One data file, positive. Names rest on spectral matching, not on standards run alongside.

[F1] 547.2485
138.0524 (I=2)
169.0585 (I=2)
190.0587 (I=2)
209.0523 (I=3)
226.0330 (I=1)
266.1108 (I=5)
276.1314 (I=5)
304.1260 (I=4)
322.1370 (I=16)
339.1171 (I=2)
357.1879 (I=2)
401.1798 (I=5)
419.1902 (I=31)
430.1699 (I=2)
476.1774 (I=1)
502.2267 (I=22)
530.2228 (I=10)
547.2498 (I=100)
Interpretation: Ion C23H36N6NaO8+, likely [M+Na]+ of C23H36N6O8; structure open. Likely class: Polypeptides. Elutes at 117 s.
Ranked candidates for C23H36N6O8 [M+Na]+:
  0.08 CCC(C)C(NC(=O)CNC(=O)C1CCC(=O)N1)C(=O)N1CCCC1C(=O)NC(CCC(N)=O)C(=O)O (in silico)
  0.03 CC(C)CC(NC(=O)CNC(=O)C1CCC(=O)N1)C(=O)N1CCCC1C(=O)NC(CCC(N)=O)C(=O)O (in silico)
  0.89 something else

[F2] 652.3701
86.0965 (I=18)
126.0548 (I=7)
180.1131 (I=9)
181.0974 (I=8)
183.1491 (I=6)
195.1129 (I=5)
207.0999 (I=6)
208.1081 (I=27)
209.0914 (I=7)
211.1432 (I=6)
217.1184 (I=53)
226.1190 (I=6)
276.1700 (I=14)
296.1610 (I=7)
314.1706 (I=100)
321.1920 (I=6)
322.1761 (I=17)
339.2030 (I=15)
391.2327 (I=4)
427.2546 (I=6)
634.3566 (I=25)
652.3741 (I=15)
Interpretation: Ion C30H50N7O9+, likely [M+H]+ of C30H49N7O9; structure open. Elutes at 121 s.
Ranked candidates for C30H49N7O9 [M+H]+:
  0.16 CC(C)CC(NC(=O)C1CCCN1C(=O)C(N)CCC(N)=O)C(=O)N1CCCC1C(=O)N1CCCC1C(=O)NC(C(=O)O)C(C)O (in silico)
  0.84 something else

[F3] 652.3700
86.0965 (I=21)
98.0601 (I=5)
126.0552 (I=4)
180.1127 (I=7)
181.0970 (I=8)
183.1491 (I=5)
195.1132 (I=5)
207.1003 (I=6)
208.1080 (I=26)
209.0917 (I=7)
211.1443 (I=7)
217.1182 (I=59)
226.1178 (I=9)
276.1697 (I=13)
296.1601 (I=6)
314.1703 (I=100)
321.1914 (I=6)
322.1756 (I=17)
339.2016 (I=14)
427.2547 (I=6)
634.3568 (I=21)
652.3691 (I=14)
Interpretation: Ion C30H50N7O9+, likely [M+H]+ of C30H49N7O9; structure open. Likely class: Polypeptides. Elutes at 123 s.
Ranked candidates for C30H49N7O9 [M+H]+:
  0.16 CC(C)CC(NC(=O)C1CCCN1C(=O)C(N)CCC(N)=O)C(=O)N1CCCC1C(=O)N1CCCC1C(=O)NC(C(=O)O)C(C)O (in silico)
  0.84 something else

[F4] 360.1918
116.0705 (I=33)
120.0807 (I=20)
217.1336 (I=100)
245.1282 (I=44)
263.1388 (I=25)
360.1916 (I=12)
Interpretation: The ion is C19H26N3O4+. Elutes at 123 s.

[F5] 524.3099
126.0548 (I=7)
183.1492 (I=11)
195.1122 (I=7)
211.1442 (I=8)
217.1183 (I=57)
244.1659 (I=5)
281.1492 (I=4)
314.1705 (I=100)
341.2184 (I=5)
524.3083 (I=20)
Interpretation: Ion C25H42N5O7+, likely [M+H]+ of C25H41N5O7; structure open. Elutes at 127 s.
Ranked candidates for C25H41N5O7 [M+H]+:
  0.16 CCC(C)C(NC(=O)C1CCCN1)C(=O)N1CCCC1C(=O)N1CCCC1C(=O)NC(C(=O)O)C(C)O (in silico)
  0.08 CC(C)CC(NC(=O)C1CCCN1)C(=O)N1CCCC1C(=O)N1CCCC1C(=O)NC(C(=O)O)C(C)O (in silico)
  0.76 something else

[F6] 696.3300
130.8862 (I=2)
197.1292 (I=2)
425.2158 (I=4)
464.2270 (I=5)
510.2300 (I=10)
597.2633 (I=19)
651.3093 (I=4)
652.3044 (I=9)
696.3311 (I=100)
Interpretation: Ion C32H47N7NaO9+, likely [M+Na]+ of C32H47N7O9; structure open. Elutes at 128 s.

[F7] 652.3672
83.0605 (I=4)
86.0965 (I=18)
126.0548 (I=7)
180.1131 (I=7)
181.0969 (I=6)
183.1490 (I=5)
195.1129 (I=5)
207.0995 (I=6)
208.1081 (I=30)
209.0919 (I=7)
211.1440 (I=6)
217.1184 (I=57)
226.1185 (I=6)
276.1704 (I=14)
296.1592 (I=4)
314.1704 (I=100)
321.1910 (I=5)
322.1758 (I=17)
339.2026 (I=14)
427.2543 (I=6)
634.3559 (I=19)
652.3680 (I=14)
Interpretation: Ion C30H50N7O9+, likely [M+H]+ of C30H49N7O9; structure open. Elutes at 128 s.
Ranked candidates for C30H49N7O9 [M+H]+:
  0.16 CC(C)CC(NC(=O)C1CCCN1C(=O)C(N)CCC(N)=O)C(=O)N1CCCC1C(=O)N1CCCC1C(=O)NC(C(=O)O)C(C)O (in silico)
  0.84 something else

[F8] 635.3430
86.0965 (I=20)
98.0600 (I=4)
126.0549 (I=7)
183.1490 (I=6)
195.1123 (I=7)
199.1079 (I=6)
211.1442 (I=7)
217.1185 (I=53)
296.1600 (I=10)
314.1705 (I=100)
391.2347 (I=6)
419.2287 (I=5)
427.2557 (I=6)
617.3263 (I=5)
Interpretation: Ion C30H47N6O9+, likely [M+H]+ of C30H46N6O9; structure open. Elutes at 133 s.
Ranked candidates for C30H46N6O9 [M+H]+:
  0.13 CC(C)CC(NC(=O)C1CCCN1C(=O)C1CCC(=O)N1)C(=O)N1CCCC1C(=O)N1CCCC1C(=O)NC(C(=O)O)C(C)O (in silico)
  0.03 CCC(C)C(NC(=O)C1CCCN1C(=O)C1CCC(=O)N1)C(=O)N1CCCC1C(=O)N1CCCC1C(=O)NC(C(=O)O)C(C)O (in silico)
  0.84 something else

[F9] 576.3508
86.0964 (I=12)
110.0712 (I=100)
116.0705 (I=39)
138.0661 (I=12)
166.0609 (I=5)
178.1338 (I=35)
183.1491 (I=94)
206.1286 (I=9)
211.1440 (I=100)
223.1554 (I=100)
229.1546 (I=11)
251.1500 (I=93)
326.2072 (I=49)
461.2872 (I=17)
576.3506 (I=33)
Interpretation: Ion C28H46N7O6+, likely [M+H]+ of C28H45N7O6; structure open. Elutes at 136 s.
Ranked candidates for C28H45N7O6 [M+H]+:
  0.30 CC(C)CC(NC(=O)C1CCCN1C(=O)C(CC(C)C)NC(=O)C(N)Cc1cnc[nH]1)C(=O)N1CCCC1C(=O)O
  0.04 CC(C)CC(N)C(=O)NC(Cc1cnc[nH]1)C(=O)N1CCCC1C(=O)NC(CC(C)C)C(=O)N1CCCC1C(=O)O (in silico)
  0.66 something else

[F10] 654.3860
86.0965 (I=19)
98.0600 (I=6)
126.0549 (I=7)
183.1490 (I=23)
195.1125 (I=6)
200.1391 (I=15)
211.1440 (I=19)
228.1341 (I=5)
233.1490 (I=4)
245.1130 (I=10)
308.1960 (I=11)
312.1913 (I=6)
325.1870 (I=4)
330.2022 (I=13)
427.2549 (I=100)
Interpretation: Ion C30H52N7O9+, likely [M+H]+ of C30H51N7O9; structure open. Elutes at 138 s.
Ranked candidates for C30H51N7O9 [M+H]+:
  0.52 CCC(C)C(NC(=O)C(N)CC(N)=O)C(=O)N1CCCC1C(=O)N1CCCC1C(=O)NC(CC(C)C)C(=O)NC(C(=O)O)C(C)O
  0.06 CC(C)CC(NC(=O)C1CCCN1C(=O)C1CCCN1C(=O)C(CC(C)C)NC(=O)C(N)CC(N)=O)C(=O)NC(C(=O)O)C(C)O
  0.03 CCC(C)C(NC(=O)C1CCCN1C(=O)C1CCCN1C(=O)C(NC(=O)C(N)CC(N)=O)C(C)CC)C(=O)NC(C(=O)O)C(C)O (in silico)
  0.39 something else

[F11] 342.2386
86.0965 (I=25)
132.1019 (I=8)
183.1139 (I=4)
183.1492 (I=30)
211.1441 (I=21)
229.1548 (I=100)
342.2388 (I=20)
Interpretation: Level 2: diprotin A | C17H31N3O4 | [M+H]+ | CCC(C)C(N)C(=O)N1CCCC1C(=O)NC(C(=O)O)C(C)CC No standard was run, so an isomer is possible. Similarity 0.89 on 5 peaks. Elutes at 140 s.

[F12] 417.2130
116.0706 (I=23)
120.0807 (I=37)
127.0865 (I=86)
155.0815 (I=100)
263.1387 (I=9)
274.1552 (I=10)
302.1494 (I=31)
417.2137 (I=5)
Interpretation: Ion C21H29N4O5+, likely [M+H]+ of C21H28N4O5; structure open. Elutes at 141 s.
Ranked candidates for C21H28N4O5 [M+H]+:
  0.21 NCC(=O)N1CCCC1C(=O)NC(Cc1ccccc1)C(=O)N1CCCC1C(=O)O (in silico)
  0.79 something else

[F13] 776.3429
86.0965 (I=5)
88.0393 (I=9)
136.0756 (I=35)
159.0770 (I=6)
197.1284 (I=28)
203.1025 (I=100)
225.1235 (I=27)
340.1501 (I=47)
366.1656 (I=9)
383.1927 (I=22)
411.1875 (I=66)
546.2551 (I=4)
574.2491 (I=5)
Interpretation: Ion C35H50N7O13+, likely [M+H]+ of C35H49N7O13; structure open. Elutes at 144 s.
Ranked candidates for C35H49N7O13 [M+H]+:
  0.10 CC(C)CC(NC(=O)C1CCC(=O)N1)C(=O)NC(CC(=O)O)C(=O)NC(C)C(=O)NC(Cc1ccc(O)cc1)C(=O)N1CCCC1C(=O)NC(CO)C(=O)O (in silico)
  0.90 something else

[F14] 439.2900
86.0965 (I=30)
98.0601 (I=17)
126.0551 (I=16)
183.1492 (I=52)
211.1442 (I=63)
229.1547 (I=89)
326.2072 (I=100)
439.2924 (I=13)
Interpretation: Ion C22H39N4O5+, likely [M+H]+ of C22H38N4O5; structure open. Likely class: Polypeptides. Elutes at 146 s.
Ranked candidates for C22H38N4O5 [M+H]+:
  0.09 CC(C)CC(N)C(=O)N1CCCC1C(=O)N1CCCC1C(=O)NC(CC(C)C)C(=O)O
  0.07 CCC(C)C(N)C(=O)N1CCCC1C(=O)N1CCCC1C(=O)NC(CC(C)C)C(=O)O (in silico)
  0.04 CCC(C)C(NC(=O)C1CCCN1C(=O)C1CCCN1C(=O)C(N)CC(C)C)C(=O)O (in silico)
  0.04 CCC(C)C(N)C(=O)N1CCCC1C(=O)N1CCCC1C(=O)NC(C(=O)O)C(C)CC (in silico)
  0.76 something else

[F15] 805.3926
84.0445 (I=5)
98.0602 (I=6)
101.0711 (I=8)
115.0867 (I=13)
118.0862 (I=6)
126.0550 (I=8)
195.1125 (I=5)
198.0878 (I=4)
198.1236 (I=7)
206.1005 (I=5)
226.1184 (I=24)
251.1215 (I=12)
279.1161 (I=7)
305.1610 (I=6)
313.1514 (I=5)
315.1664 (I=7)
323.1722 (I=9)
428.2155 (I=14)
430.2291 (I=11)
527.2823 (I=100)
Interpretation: Ion C37H57N8O10S+, likely [M+H]+ of C37H56N8O10S; structure open. Elutes at 147 s.
Ranked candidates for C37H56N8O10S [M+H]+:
  0.19 CSCCC(N)C(=O)NC(Cc1ccccc1)C(=O)N1CCCC1C(=O)N1CCCC1C(=O)NC(CCC(N)=O)C(=O)NC(CO)C(=O)NC(C(=O)O)C(C)C (in silico)
  0.81 something else

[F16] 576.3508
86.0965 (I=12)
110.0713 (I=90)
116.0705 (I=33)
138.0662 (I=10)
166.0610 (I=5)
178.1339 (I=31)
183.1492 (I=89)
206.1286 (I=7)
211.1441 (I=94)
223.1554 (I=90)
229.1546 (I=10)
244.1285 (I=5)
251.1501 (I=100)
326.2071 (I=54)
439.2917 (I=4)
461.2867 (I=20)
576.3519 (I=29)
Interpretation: Ion C28H46N7O6+, likely [M+H]+ of C28H45N7O6; structure open. Elutes at 147 s.
Ranked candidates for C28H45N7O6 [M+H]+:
  0.30 CC(C)CC(NC(=O)C1CCCN1C(=O)C(CC(C)C)NC(=O)C(N)Cc1cnc[nH]1)C(=O)N1CCCC1C(=O)O
  0.04 CC(C)CC(N)C(=O)NC(Cc1cnc[nH]1)C(=O)N1CCCC1C(=O)NC(CC(C)C)C(=O)N1CCCC1C(=O)O (in silico)
  0.66 something else

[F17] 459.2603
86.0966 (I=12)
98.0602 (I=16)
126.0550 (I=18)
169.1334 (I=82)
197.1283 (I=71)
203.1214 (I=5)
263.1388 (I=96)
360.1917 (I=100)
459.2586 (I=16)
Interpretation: Ion C24H35N4O5+, likely [M+H]+ of C24H34N4O5; structure open. Elutes at 150 s.
Ranked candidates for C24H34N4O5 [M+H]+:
  0.21 CC(C)C(N)C(=O)N1CCCC1C(=O)N1CCCC1C(=O)NC(Cc1ccccc1)C(=O)O (in silico)
  0.79 something else

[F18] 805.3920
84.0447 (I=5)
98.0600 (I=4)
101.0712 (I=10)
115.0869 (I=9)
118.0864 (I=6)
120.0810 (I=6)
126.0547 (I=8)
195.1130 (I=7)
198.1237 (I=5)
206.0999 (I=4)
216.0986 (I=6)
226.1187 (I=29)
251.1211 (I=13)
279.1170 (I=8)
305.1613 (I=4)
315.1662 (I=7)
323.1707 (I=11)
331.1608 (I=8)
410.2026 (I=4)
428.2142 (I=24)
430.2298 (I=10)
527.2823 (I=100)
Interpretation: Ion C37H57N8O10S+, likely [M+H]+ of C37H56N8O10S; structure open. Elutes at 153 s.
Ranked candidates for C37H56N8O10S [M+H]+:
  0.19 CSCCC(N)C(=O)NC(Cc1ccccc1)C(=O)N1CCCC1C(=O)N1CCCC1C(=O)NC(CCC(N)=O)C(=O)NC(CO)C(=O)NC(C(=O)O)C(C)C (in silico)
  0.81 something else

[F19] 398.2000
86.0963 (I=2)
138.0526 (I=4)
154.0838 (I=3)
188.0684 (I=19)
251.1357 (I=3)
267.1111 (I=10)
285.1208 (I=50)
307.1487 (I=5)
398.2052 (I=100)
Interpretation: Unknown. Elutes at 153 s.

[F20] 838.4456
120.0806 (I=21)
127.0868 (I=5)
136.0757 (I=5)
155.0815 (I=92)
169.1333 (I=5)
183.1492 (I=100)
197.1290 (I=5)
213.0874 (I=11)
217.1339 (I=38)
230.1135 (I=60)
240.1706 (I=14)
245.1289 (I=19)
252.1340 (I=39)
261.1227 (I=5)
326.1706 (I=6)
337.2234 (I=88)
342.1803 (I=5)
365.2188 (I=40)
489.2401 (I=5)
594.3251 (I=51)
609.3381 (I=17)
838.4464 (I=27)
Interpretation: Ion C41H60N9O10+, likely [M+H]+ of C41H59N9O10; structure open. Elutes at 154 s.
Ranked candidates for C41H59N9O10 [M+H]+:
  0.45 CCC(C)C(NC(=O)C1CCCN1C(=O)CNC(=O)C1CCCN1C(=O)C(Cc1ccccc1)NC(=O)C1CCCN1)C(=O)N1CCCC1C(=O)NC(CC(N)=O)C(=O)O
  0.04 CC(C)CC(NC(=O)C1CCCN1C(=O)CNC(=O)C1CCCN1C(=O)C(Cc1ccccc1)NC(=O)C1CCCN1)C(=O)N1CCCC1C(=O)NC(CC(N)=O)C(=O)O (in silico)
  0.51 something else

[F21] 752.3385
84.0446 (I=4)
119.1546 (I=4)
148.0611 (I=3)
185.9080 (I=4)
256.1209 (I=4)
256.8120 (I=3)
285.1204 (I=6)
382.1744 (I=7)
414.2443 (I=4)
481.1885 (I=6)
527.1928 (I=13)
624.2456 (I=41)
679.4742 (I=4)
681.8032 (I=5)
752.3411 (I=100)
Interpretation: Ion C35H51N7NaO8S+, likely [M+Na]+ of C35H51N7O8S; structure open. Elutes at 155 s.
Ranked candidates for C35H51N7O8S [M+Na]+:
  0.19 CSCCC(NC(=O)C1CCC(=O)N1)C(=O)N1CCCC1C(=O)NC(Cc1ccccc1)C(=O)N1CCCC1C(=O)NC(CCCCN)C(=O)O (in silico)
  0.81 something else

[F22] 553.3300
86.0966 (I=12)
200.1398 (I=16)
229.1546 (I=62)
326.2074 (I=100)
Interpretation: No confident match or formula. Elutes at 156 s.

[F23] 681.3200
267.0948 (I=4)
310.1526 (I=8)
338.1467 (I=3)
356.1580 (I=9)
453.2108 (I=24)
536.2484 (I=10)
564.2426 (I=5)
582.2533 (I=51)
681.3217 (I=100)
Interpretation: Ion C32H46N6NaO9+, likely [M+Na]+ of C32H46N6O9; structure open. Elutes at 158 s.

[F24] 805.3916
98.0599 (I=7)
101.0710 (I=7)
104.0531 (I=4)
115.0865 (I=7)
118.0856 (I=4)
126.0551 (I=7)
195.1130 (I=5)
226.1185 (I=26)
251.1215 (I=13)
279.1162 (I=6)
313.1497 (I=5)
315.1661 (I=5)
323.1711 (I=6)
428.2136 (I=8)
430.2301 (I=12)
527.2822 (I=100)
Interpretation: Ion C37H57N8O10S+, likely [M+H]+ of C37H56N8O10S; structure open. Elutes at 158 s.
Ranked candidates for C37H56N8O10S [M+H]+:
  0.19 CSCCC(N)C(=O)NC(Cc1ccccc1)C(=O)N1CCCC1C(=O)N1CCCC1C(=O)NC(CCC(N)=O)C(=O)NC(CO)C(=O)NC(C(=O)O)C(C)C (in silico)
  0.81 something else

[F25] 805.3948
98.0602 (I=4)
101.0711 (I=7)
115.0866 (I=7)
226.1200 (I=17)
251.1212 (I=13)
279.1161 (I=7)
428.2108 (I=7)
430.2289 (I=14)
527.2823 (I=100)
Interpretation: Ion C37H57N8O10S+, likely [M+H]+ of C37H56N8O10S; structure open. Elutes at 160 s.
Ranked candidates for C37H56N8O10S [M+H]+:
  0.19 CSCCC(N)C(=O)NC(Cc1ccccc1)C(=O)N1CCCC1C(=O)N1CCCC1C(=O)NC(CCC(N)=O)C(=O)NC(CO)C(=O)NC(C(=O)O)C(C)C (in silico)
  0.81 something else

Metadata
Source: Bacillus subtilis
Mass spectrometer: Q Exactive
Time: 24 h
Genotype: wild type
Medium: LB agar
Data set: Pseud Bac timecourse 2
